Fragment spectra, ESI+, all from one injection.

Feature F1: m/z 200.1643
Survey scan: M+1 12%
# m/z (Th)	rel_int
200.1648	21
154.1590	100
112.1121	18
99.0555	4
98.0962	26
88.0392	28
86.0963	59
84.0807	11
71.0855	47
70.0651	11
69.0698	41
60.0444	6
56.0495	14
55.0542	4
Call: C11H22NO2+; most likely C11H21NO2 as [M+H]+. No structure assigned. Confidence 0.75. RT = 5.2 min CE 50.
Peak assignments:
200.1648: precursor
154.1590: C10H20N+ (CH2O2 lost)
112.1121: C7H14N+ (C4H8O2 lost)
98.0962: C6H12N+ (C5H10O2 lost)
88.0392: C3H6NO2+ (C8H16 lost)
86.0963: C5H12N+ (C6H10O2 lost)
84.0807: C5H10N+ (C6H12O2 lost)
71.0855: C5H11+ (C6H11NO2 lost)
70.0651: C4H8N+ (C7H14O2 lost)
69.0698: C5H9+ (C6H13NO2 lost)
60.0444: C2H6NO+ (C9H16O lost)
56.0495: C3H6N+ (C8H16O2 lost)
55.0542: C4H7+ (C7H15NO2 lost)

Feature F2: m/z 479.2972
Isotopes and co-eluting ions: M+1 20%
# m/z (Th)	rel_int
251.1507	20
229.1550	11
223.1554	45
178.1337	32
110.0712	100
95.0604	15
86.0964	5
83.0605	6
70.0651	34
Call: The ion is C23H39N6O5+. Likely class: Polypeptides. Confidence 1.00. RT = 5.2 min CE 50.
Peak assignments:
251.1507: C12H19N4O2+
229.1550: C11H21N2O3+
223.1554: C11H19N4O+
178.1337: C10H16N3+
110.0712: C5H8N3+
95.0604: C5H7N2+
86.0964: C5H12N+
83.0605: C4H7N2+
70.0651: C4H8N+

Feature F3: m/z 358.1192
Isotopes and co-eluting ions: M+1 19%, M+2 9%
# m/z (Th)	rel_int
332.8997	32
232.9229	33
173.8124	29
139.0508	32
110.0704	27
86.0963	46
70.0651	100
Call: C13H25KN3O4S+; most likely C13H25N3O4S as [M+K]+. No structure assigned. Likely class: Carboxylic acids and derivatives. This ion alone may not settle the call. Confidence 0.93. RT = 5.2 min CE 50.
Peak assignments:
139.0508: C6H7N2O2+
110.0704: C5H8N3+
86.0963: C5H12N+
70.0651: C4H8N+

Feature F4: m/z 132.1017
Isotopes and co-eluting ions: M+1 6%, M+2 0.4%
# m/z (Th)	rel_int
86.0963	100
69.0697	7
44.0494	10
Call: Level 3: C6H13NO2 | [M+H]+ | Leucine or isomer | OC(=O)C(N)CC(C)C The spectrum does not separate it from Norleucine (CCCCC(N)C(=O)O). RT = 5.2 min CE 50.
Peak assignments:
86.0963: C5H12N+ (CH2O2 lost)
69.0697: C5H9+ (CH5NO2 lost)
44.0494: C2H6N+ (C4H8O2 lost)

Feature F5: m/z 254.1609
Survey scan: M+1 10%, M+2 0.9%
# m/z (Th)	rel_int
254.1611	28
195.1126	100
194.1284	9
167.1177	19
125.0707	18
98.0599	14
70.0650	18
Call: The ion is C11H20N5O2+. Confidence 1.00. RT = 5.2 min CE 50.
Peak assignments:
254.1611: precursor
195.1126: C10H15N2O2+ (CH5N3 lost)
194.1284: C10H16N3O+ (CH4N2O lost)
167.1177: C9H15N2O+ (C2H5N3O lost)
125.0707: C6H9N2O+ (C5H11N3O lost)
98.0599: C5H8NO+ (C6H12N4O lost)
70.0650: C4H8N+ (C7H12N4O2 lost)

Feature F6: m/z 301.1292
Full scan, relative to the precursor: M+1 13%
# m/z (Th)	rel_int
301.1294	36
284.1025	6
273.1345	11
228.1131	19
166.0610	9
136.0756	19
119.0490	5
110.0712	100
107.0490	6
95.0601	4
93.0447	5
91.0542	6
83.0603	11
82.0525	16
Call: C15H17N4O3+; most likely C15H16N4O3 as [M+H]+. No structure assigned. Likely class: Carboxylic acids and derivatives. Confidence 0.93. RT = 5.2 min CE 50.
Structure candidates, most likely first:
19% O=C1NC(Cc2cnc[nH]2)C(=O)NC1Cc1ccc(O)cc1 as [M+H]+ (in silico)
5% YH dipeptide, NC(Cc1ccc(O)cc1)C(=O)NC(Cc1cnc[nH]1)C(=O)O as [M+H-H2O]+
76% not listed
Peak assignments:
301.1294: precursor
284.1025: C15H14N3O3+ (NH3 lost)
273.1345: C14H17N4O2+ (CO lost)
228.1131: C13H14N3O+ (C2H3NO2 lost)
166.0610: C7H8N3O2+ (C8H9NO lost)
136.0756: C8H10NO+ (C7H7N3O2 lost)
119.0490: C8H7O+ (C7H10N4O2 lost)
110.0712: C5H8N3+ (C10H9NO3 lost)
107.0490: C7H7O+ (C8H10N4O2 lost)
95.0601: C5H7N2+
93.0447: C5H5N2+
91.0542: C7H7+
83.0603: C4H7N2+

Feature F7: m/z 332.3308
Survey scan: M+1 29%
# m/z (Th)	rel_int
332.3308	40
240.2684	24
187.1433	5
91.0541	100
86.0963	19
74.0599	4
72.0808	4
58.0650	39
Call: The ion is C23H42N+. Confidence 1.00. RT = 5.2 min CE 50.
Peak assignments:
332.3308: precursor
240.2684: C16H34N+ (C7H8 lost)
91.0541: C7H7+
86.0963: C5H12N+
72.0808: C4H10N+
58.0650: C3H8N+

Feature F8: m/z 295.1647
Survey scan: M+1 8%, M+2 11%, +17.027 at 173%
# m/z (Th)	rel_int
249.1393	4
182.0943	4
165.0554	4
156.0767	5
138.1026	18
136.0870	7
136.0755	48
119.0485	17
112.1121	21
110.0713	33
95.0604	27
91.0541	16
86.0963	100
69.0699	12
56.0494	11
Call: H-Leu-Tyr-OH, CC(C)CC(N)C(=O)NC(Cc1ccc(O)cc1)C(=O)O or a close isomer (C15H22N2O4, [M+H]+). Likely class: Carboxylic acids and derivatives. Confidence 0.90. RT = 5.2 min CE 50.
Structure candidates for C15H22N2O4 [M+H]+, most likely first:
29% H-Leu-Tyr-OH, CC(C)CC(N)C(=O)NC(Cc1ccc(O)cc1)C(=O)O
14% Ile-Tyr, CCC(C)C(N)C(=O)NC(Cc1ccc(O)cc1)C(=O)O
57% not listed
Peak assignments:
165.0554: C9H9O3+ (C6H14N2O lost)
136.0755: C8H10NO+ (C7H13NO3 lost)
119.0485: C8H7O+ (C7H16N2O3 lost)
112.1121: C7H14N+ (C8H9NO4 lost)
95.0604: C5H7N2+
91.0541: C7H7+
86.0963: C5H12N+
69.0699: C5H9+
56.0494: C3H6N+

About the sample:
Sample origin: Escherichia coli
MS platform: Thermo Orbitrap Exploris 240
Sample metadata: strain: clinical isolate; dose: 4x MIC; time: 0 h; material: culture supernatant
Project: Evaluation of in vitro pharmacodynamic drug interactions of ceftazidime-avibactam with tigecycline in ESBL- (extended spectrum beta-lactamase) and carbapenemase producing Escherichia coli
